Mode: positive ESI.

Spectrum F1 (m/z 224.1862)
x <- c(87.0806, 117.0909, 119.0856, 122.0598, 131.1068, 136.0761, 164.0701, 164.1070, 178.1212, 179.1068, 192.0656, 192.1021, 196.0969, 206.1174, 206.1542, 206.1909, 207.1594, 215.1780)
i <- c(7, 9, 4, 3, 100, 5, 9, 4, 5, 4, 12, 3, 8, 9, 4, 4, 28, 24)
label <- c("C5H11O+", "C6H13O2+", NA, NA, "C7H15O2+ loss of C3H11NO2", NA, NA, NA, NA, NA, NA, NA, NA, NA, NA, NA, "C10H23O4+ loss of NH3", NA)
ID: Ion C10H26NO4+, likely [M+NH4]+ of C10H22O4; structure open. RT 4.7 min.

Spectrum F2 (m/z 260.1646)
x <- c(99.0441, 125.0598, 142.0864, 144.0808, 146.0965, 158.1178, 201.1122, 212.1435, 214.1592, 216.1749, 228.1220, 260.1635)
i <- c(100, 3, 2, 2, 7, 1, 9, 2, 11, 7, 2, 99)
label <- c("C5H7O2+", NA, NA, NA, "C10H12N+", NA, NA, NA, "C15H20N+ loss of CH2O2", "C15H22N+ loss of CO2", NA, "C16H22NO2+ precursor")
ID: The ion is C16H22NO2+. RT 4.3 min.

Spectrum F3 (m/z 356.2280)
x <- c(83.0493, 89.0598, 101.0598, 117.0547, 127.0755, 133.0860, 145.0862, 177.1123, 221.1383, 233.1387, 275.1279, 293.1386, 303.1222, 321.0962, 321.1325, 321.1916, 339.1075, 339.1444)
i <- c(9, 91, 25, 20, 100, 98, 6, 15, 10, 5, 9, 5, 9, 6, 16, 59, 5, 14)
label <- c("C5H7O+", "C4H9O2+", "C5H9O2+", "C5H9O3+", "C7H11O2+", "C6H13O3+", "C7H13O3+", "C8H17O4+", "C10H21O5+", NA, NA, NA, NA, NA, NA, "C15H29O7+ loss of H2O + NH3", NA, NA)
ID: Ion C15H34NO8+, likely [M+NH4]+ of C15H30O8; structure open. RT 4.4 min.

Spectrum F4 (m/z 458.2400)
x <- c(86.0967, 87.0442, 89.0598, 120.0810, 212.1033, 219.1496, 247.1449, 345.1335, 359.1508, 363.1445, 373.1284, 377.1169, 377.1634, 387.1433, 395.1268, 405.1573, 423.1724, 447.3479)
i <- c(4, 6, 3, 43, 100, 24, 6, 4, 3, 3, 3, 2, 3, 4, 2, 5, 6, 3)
label <- c(NA, "C4H7O2+", NA, "C8H10N+", "C9H14N3O3+", "C13H19N2O+", "C14H19N2O2+", NA, NA, NA, NA, NA, NA, NA, NA, NA, NA, NA)
ID: The ion is C23H32N5O5+. RT 4.8 min.

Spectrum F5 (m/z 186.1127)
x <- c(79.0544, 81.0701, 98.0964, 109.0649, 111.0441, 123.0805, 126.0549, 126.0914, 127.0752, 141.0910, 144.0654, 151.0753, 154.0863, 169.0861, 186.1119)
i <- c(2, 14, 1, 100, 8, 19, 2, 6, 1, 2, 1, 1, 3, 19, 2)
label <- c(NA, "C6H9+", NA, "C7H9O+ loss of C2H7NO2", "C6H7O2+ loss of C3H9NO", "C8H11O+ loss of CH5NO2", NA, NA, NA, NA, NA, NA, NA, "C9H13O3+ loss of NH3", "C9H16NO3+ precursor")
ID: Ion C9H16NO3+, likely [M+NH4]+ of C9H12O3; structure open. RT 4.1 min.
Ranked candidates for C9H12O3 [M+NH4]+: 3-methyl-2-(3-oxobutyl)-2H-furan-5-one, CC(=O)CCC1OC(=O)C=C1C, p=0.08; 3,5-dimethyl-5-(2-oxopropyl)furan-2-one, CC(=O)CC1(C)C=C(C)C(=O)O1, p=0.03; other, p=0.89

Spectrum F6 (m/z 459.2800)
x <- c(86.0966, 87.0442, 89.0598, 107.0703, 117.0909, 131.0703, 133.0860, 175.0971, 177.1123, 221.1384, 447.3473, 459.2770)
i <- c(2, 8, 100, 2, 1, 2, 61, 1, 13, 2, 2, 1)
label <- c(NA, "C4H7O2+", "C4H9O2+", NA, NA, NA, "C6H13O3+", NA, "C8H17O4+", NA, NA, "C20H43O11+ precursor")
ID: The ion is C20H43O11+. Class: Organooxygen compounds. RT 4.1 min.

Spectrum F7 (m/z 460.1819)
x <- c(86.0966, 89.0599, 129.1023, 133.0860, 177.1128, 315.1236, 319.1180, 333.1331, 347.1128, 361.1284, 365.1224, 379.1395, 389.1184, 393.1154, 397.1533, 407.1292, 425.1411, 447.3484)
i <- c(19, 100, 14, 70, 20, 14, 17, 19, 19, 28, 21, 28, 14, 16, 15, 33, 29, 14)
label <- c(NA, "C4H9O2+", NA, "C6H13O3+", "C8H17O4+", "C18H19O5+", "C17H19O6+", "C18H21O6+", "C18H19O7+", "C19H21O7+ loss of CH9NO4", "C18H21O8+ loss of C2H9NO3", "C19H23O8+ loss of CH7NO3", NA, NA, NA, NA, NA, NA)
ID: Ion C20H30NO11+, likely [M+NH4]+ of C20H26O11; structure open. RT 4.5 min.

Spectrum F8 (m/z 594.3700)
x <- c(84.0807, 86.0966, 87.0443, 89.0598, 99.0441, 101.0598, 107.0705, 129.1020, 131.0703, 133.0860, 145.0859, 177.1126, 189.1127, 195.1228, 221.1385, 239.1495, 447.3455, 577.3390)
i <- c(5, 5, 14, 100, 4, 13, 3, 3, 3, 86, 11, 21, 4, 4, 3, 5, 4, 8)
label <- c(NA, NA, "C4H7O2+", "C4H9O2+", NA, "C5H9O2+", NA, NA, NA, "C6H13O3+", "C7H13O3+", "C8H17O4+", "C9H17O4+", NA, NA, "C10H23O6+", NA, NA)
ID: The ion is C25H56NO14+. Class: Glycerolipids. RT 4.2 min.

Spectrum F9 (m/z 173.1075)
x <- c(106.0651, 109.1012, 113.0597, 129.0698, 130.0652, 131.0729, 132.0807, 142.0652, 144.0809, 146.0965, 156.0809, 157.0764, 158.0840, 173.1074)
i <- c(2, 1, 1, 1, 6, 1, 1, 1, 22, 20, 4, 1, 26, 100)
label <- c("C7H8N+ loss of C4H5N", NA, NA, NA, "C9H8N+ loss of C2H5N", NA, NA, NA, "C10H10N+ loss of CH3N", "C10H12N+ loss of HCN", "C11H10N+ loss of NH3", NA, "C10H10N2+•", "C11H13N2+ precursor")
ID: The ion is C11H13N2+. RT 4.1 min.

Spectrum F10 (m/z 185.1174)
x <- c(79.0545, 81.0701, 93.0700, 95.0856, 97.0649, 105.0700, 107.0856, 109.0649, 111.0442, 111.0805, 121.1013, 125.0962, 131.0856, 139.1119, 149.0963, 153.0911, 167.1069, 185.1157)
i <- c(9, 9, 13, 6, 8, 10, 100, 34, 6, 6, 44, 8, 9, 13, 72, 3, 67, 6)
label <- c("C6H7+", "C6H9+", "C7H9+ loss of C3H8O3", "C7H11+ loss of C3H6O3", "C6H9O+ loss of C4H8O2", "C8H9+ loss of C2H8O3", "C8H11+ loss of C2H6O3", "C7H9O+ loss of C3H8O2", "C6H7O2+ loss of C4H10O", "C7H11O+ loss of C3H6O2", "C9H13+ loss of CH2O2 + H2O", "C8H13O+ loss of C2H4O2", "C10H11+ loss of 3 H2O", "C9H15O+ loss of CH2O2", "C10H13O+ loss of 2 H2O", NA, "C10H15O2+ loss of H2O", "C10H17O3+ precursor")
ID: Ion C10H17O3+, likely [M+H]+ of C10H16O3; structure open. RT 4.6 min.
Ranked candidates for C10H16O3 [M+H]+: 3-isopropenyl-6-oxoheptanoic acid, C=C(C)C(CCC(C)=O)CC(=O)O, p=0.16; CC(=O)CCCCC1CCC(=O)O1 (in silico), p=0.08; other, p=0.76

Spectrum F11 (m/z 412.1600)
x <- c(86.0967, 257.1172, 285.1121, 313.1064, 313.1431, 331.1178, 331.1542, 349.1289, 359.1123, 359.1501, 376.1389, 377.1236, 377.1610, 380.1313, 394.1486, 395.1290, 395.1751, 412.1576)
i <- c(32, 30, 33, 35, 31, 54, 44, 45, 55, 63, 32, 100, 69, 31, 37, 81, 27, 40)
label <- c(NA, "C16H17O3+", "C17H17O4+", "C18H17O5+ loss of CH9NO4", NA, "C18H19O6+ loss of CH7NO3", NA, "C18H21O7+ loss of CH5NO2", "C19H19O7+ loss of 2 H2O + NH3", NA, "C19H22NO7+ loss of 2 H2O", "C19H21O8+ loss of H2O + NH3", NA, NA, "C19H24NO8+ loss of H2O", NA, NA, "C19H26NO9+ precursor")
ID: The ion is C19H26NO9+. RT 4.1 min.

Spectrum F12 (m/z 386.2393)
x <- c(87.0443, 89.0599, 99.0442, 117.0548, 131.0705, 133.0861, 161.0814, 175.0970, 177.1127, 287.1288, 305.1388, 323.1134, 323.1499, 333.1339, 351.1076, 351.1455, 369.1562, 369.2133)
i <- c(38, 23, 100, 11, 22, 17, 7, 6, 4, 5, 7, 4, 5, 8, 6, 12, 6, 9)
label <- c("C4H7O2+", "C4H9O2+", "C5H7O2+", "C5H9O3+", "C6H11O3+", "C6H13O3+", "C7H13O4+", "C8H15O4+", NA, NA, NA, NA, NA, NA, NA, NA, NA, "C16H33O9+ loss of NH3")
ID: Ion C16H36NO9+, likely [M+NH4]+ of C16H32O9; structure open. RT 4.5 min.
Ranked candidates for C16H32O9 [M+NH4]+: COC(=O)CCOCCOCCOCCOCCOCCOCCO, p=0.27; other, p=0.73

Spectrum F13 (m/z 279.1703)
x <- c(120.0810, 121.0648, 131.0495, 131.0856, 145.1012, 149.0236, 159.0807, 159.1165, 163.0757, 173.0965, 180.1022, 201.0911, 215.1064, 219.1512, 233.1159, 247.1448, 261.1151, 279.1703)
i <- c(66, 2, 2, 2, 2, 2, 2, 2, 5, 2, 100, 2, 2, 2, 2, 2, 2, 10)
label <- c("C8H10N+", NA, NA, NA, NA, NA, NA, NA, "C10H11O2+", NA, "C10H14NO2+ loss of C5H9NO", NA, NA, NA, NA, NA, NA, "C15H23N2O3+ precursor")
ID: Ion C15H23N2O3+, likely [M+H]+ of C15H22N2O3; structure open. Class: Carboxylic acids and derivatives. RT 4.7 min.
Ranked candidates for C15H22N2O3 [M+H]+: COC(=O)C(Cc1ccccc1)NC(=O)C(N)C(C)C, p=0.19; other, p=0.81

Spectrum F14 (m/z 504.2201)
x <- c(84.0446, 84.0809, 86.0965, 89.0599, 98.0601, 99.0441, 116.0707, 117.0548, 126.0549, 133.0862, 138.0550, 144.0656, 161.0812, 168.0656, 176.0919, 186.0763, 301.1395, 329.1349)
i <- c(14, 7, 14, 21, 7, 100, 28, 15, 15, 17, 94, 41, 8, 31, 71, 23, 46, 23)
label <- c("C4H6NO+", "C5H10N+", "C5H12N+", "C4H9O2+", "C5H8NO+", "C5H7O2+", "C5H10NO2+", "C5H9O3+", "C6H8NO2+", "C6H13O3+", "C7H8NO2+", "C6H10NO3+", "C7H13O4+", "C8H10NO3+", "C7H14NO4+", "C8H12NO4+", "C13H21N2O6+", "C14H21N2O7+")
ID: The ion is C21H34N3O11+. RT 4.3 min.

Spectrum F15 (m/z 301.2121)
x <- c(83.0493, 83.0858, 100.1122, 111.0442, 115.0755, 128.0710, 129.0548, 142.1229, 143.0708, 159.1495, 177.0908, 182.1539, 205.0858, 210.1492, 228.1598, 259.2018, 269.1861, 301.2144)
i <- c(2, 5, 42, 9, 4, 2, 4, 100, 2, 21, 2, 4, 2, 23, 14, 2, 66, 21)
label <- c(NA, "C6H11+", "C6H14N+", "C6H7O2+", NA, NA, NA, "C8H16NO+", NA, "C8H19N2O+", NA, NA, NA, "C12H20NO2+ loss of C3H9NO2", "C12H22NO3+ loss of C3H7NO", NA, "C14H25N2O3+ loss of CH4O", "C15H29N2O4+ precursor")
ID: Ion C15H29N2O4+, likely [M+H]+ of C15H28N2O4; structure open. Class: Fatty Acyls. RT 4.9 min.
Ranked candidates for C15H28N2O4 [M+H]+: CC(=O)NCCCCCCNC(=O)CCCCCC(=O)O (in silico), p=0.06; COC(=O)CCCCC(=O)NCCCCCCNC(C)=O (in silico), p=0.06; other, p=0.88

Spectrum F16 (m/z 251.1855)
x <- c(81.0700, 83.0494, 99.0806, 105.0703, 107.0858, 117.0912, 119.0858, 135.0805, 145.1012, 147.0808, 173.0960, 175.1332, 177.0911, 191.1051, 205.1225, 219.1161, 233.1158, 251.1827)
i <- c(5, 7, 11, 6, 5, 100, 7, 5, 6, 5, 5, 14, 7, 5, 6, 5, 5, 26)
label <- c("C6H9+", "C5H7O+", "C6H11O+", "C8H9+", "C8H11+", "C6H13O2+", "C9H11+", "C9H11O+", NA, NA, NA, "C9H19O3+ loss of C3H8O2", NA, NA, NA, NA, NA, "C12H27O5+ precursor")
ID: Ion C12H27O5+, likely [M+H]+ of C12H26O5; structure open. Class: Organooxygen compounds. RT 4.7 min.

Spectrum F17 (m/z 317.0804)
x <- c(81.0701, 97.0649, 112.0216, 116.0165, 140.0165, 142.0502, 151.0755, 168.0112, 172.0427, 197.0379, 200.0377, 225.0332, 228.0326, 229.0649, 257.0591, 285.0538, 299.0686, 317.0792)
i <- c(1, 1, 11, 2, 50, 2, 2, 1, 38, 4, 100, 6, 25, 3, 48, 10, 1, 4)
label <- c(NA, NA, "C5H6NS+", NA, "C6H6NOS+", NA, NA, NA, "C7H10NO2S+", NA, "C8H10NO3S+", "C9H9N2O3S+ loss of C3H8O3", "C9H10NO4S+ loss of C3H7NO2", NA, "C10H13N2O4S+ loss of C2H4O2", "C11H13N2O5S+ loss of CH4O", NA, "C12H17N2O6S+ precursor")
ID: Ion C12H17N2O6S+, likely [M+H]+ of C12H16N2O6S; structure open. Class: Carboxylic acids and derivatives. RT 4.4 min.
Ranked candidates for C12H16N2O6S [M+H]+: COC(=O)CNC(=O)C1CSC2(C(=O)OC)CCC(=O)N12 (in silico), p=0.11; other, p=0.89

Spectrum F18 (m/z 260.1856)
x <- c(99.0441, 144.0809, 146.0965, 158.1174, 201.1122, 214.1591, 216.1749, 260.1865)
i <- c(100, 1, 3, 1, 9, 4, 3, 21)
label <- c("C5H7O2+", NA, NA, NA, "C10H17O4+ loss of C3H9N", NA, NA, "C13H26NO4+ precursor")
ID: The ion is C13H26NO4+. RT 4.4 min.

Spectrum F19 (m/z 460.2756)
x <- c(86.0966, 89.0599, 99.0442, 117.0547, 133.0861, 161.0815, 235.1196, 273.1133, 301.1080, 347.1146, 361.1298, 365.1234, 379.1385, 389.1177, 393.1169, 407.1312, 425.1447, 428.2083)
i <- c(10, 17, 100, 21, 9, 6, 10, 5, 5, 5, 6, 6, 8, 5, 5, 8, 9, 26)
label <- c(NA, "C4H9O2+", "C5H7O2+", "C5H9O3+", "C6H13O3+", "C7H13O4+", NA, NA, NA, NA, NA, NA, NA, NA, NA, NA, NA, NA)
ID: Ion C19H42NO11+, likely [M+NH4]+ of C19H38O11; structure open. RT 4.2 min.
Ranked candidates for C19H38O11 [M+NH4]+: O=C(O)CCOCCOCCOCCOCCOCCOCCOCCOCCO, p=0.10; other, p=0.90

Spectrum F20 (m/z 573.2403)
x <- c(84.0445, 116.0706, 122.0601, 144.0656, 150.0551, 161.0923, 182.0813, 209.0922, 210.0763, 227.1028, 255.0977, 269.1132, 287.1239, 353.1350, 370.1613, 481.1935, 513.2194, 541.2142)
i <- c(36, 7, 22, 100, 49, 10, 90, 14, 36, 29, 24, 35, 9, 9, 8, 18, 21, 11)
label <- c("C4H6NO+", "C5H10NO2+", "C7H8NO+", "C6H10NO3+", "C8H8NO2+", "C6H13N2O3+", "C9H12NO3+", "C10H13N2O3+", "C10H12NO4+", "C10H15N2O4+", "C11H15N2O5+", "C12H17N2O5+", "C12H19N2O6+", "C16H21N2O7+", "C16H24N3O7+", "C21H29N4O9+ loss of C3H8O3", "C22H33N4O10+ loss of C2H4O2", "C23H33N4O11+ loss of CH4O")
ID: The ion is C24H37N4O12+. Class: Carboxylic acids and derivatives. RT 4.0 min.

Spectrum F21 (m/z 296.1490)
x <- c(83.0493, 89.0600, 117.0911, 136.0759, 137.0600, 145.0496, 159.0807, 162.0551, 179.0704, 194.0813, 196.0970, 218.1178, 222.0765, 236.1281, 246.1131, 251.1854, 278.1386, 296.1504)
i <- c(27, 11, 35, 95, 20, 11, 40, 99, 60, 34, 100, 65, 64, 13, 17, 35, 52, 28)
label <- c("C5H7O+", "C4H9O2+", "C6H13O2+", "C8H10NO+", "C8H9O2+", "C6H9O4+", "C11H11O+", "C9H8NO2+", "C10H11O3+", "C10H12NO3+", "C10H14NO3+", "C13H16NO2+ loss of C2H6O3", "C11H12NO4+ loss of C4H10O", "C13H18NO3+ loss of C2H4O2", "C14H16NO3+ loss of CH6O2", NA, "C15H20NO4+ loss of H2O", "C15H22NO5+ precursor")
ID: The ion is C15H22NO5+. Class: Carboxylic acids and derivatives. RT 4.6 min.

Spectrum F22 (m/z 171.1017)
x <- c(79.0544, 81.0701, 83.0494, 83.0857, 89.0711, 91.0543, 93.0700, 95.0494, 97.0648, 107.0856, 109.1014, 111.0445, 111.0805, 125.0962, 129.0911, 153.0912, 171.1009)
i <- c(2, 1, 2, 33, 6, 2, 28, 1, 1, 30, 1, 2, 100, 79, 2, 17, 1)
label <- c(NA, NA, NA, "C6H11+ loss of C3H4O3", NA, NA, "C7H9+ loss of C2H6O3", NA, NA, "C8H11+ loss of CH2O2 + H2O", NA, NA, "C7H11O+ loss of C2H4O2", "C8H13O+ loss of CH2O2", NA, "C9H13O2+ loss of H2O", "C9H15O3+ precursor")
ID: The ion is C9H15O3+. Class: Lactones. RT 4.3 min.

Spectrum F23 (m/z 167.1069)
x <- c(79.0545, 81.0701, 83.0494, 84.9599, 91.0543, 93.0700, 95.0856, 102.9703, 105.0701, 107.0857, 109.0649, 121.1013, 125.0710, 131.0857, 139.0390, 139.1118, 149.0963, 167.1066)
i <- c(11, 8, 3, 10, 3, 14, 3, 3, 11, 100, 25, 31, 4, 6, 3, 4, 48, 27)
label <- c("C6H7+ loss of C4H8O2", "C6H9+ loss of C4H6O2", NA, NA, NA, "C7H9+ loss of C3H6O2", NA, NA, "C8H9+ loss of C2H6O2", "C8H11+ loss of C2H4O2", "C7H9O+ loss of C3H6O", "C9H13+ loss of CH2O2", NA, "C10H11+ loss of 2 H2O", NA, "C9H15O+ loss of CO", "C10H13O+ loss of H2O", "C10H15O2+ precursor")
ID: The ion is C10H15O2+. May be an in-source fragment. RT 4.6 min.

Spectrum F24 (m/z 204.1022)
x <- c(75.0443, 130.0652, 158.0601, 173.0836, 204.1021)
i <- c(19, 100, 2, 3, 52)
label <- c("C3H7O2+", "C9H8N+ loss of C3H6O2", NA, NA, "C12H14NO2+ precursor")
ID: The ion is C12H14NO2+. RT 4.4 min.

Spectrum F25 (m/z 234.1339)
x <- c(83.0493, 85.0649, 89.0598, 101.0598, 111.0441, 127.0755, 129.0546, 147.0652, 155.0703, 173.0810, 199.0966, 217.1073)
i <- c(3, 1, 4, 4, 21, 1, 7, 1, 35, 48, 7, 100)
label <- c(NA, NA, NA, NA, "C6H7O2+", NA, "C6H9O3+", NA, "C8H11O3+ loss of C2H9NO2", "C8H13O4+ loss of C2H7NO", "C10H15O4+ loss of H2O + NH3", "C10H17O5+ loss of NH3")
ID: The ion is C10H20NO5+. RT 4.6 min.

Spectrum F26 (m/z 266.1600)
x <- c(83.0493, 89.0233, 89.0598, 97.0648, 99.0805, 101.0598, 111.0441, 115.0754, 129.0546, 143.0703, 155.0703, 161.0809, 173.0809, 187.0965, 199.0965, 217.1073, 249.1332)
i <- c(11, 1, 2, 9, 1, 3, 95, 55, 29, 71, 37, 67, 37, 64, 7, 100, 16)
label <- c("C5H7O+", NA, NA, "C6H9O+", NA, NA, "C6H7O2+", "C6H11O2+", "C6H9O3+", "C7H11O3+", "C8H11O3+", "C7H13O4+", "C8H13O4+ loss of C3H11NO2", "C9H15O4+ loss of C2H9NO2", "C10H15O4+ loss of CH9NO2", "C10H17O5+ loss of CH7NO", "C11H21O6+ loss of NH3")
ID: Ion C11H24NO6+, likely [M+NH4]+ of C11H20O6; structure open. RT 4.8 min.
Ranked candidates for C11H20O6 [M+NH4]+: 6-O-[2-(2-hydroxyethoxy)ethyl] 1-O-methyl hexanedioate, COC(=O)CCCCC(=O)OCCOCCO (in silico), p=0.15; O=C(O)CCCCCC(=O)OCCOCCO (in silico), p=0.03; other, p=0.82

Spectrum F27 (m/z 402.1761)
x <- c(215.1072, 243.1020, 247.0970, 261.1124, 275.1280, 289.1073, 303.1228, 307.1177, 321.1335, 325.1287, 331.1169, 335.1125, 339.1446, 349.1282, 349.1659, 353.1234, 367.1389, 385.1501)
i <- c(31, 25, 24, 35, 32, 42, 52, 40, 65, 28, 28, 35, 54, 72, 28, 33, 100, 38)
label <- c("C14H15O2+", "C15H15O3+", NA, "C15H17O4+", "C16H19O4+", "C16H17O5+", "C17H19O5+ loss of CH9NO4", "C16H19O6+ loss of C2H9NO3", "C17H21O6+ loss of CH7NO3", "C16H21O7+ loss of C2H7NO2", "C18H19O6+ loss of H9NO3", "C17H19O7+ loss of CH9NO2", "C17H23O7+ loss of CH5NO2", "C18H21O7+ loss of 2 H2O + NH3", NA, "C17H21O8+ loss of CH7NO", "C18H23O8+ loss of H2O + NH3", "C18H25O9+ loss of NH3")
ID: The ion is C18H28NO9+. RT 4.7 min.

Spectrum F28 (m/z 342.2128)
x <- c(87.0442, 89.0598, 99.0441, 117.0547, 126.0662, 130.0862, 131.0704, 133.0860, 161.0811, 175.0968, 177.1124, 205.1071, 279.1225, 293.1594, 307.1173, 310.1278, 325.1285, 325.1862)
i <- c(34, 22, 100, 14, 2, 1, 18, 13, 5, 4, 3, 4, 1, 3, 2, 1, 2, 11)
label <- c("C4H7O2+", "C4H9O2+", "C5H7O2+", "C5H9O3+", NA, NA, "C6H11O3+", "C6H13O3+", "C7H13O4+", "C8H15O4+", NA, NA, NA, NA, NA, NA, NA, "C14H29O8+ loss of NH3")
ID: Ion C14H32NO8+, likely [M+NH4]+ of C14H28O8; structure open. RT 4.2 min.
Ranked candidates for C14H28O8 [M+NH4]+: COC(=O)CCOCCOCCOCCOCCOCCO, p=0.23; other, p=0.77

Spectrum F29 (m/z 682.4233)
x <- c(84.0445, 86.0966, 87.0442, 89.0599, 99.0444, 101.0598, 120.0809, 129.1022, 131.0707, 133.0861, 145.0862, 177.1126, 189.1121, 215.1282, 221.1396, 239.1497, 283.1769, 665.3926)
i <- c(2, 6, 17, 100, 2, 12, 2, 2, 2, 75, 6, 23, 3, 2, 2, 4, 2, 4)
label <- c(NA, NA, "C4H7O2+", "C4H9O2+", NA, "C5H9O2+", NA, NA, NA, "C6H13O3+", "C7H13O3+", "C8H17O4+", NA, NA, NA, NA, NA, NA)
ID: Tentative composition C29H64NO16+. RT 4.5 min.

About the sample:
Source given for the study: environmental samples
MS platform: Q Exactive
Preparation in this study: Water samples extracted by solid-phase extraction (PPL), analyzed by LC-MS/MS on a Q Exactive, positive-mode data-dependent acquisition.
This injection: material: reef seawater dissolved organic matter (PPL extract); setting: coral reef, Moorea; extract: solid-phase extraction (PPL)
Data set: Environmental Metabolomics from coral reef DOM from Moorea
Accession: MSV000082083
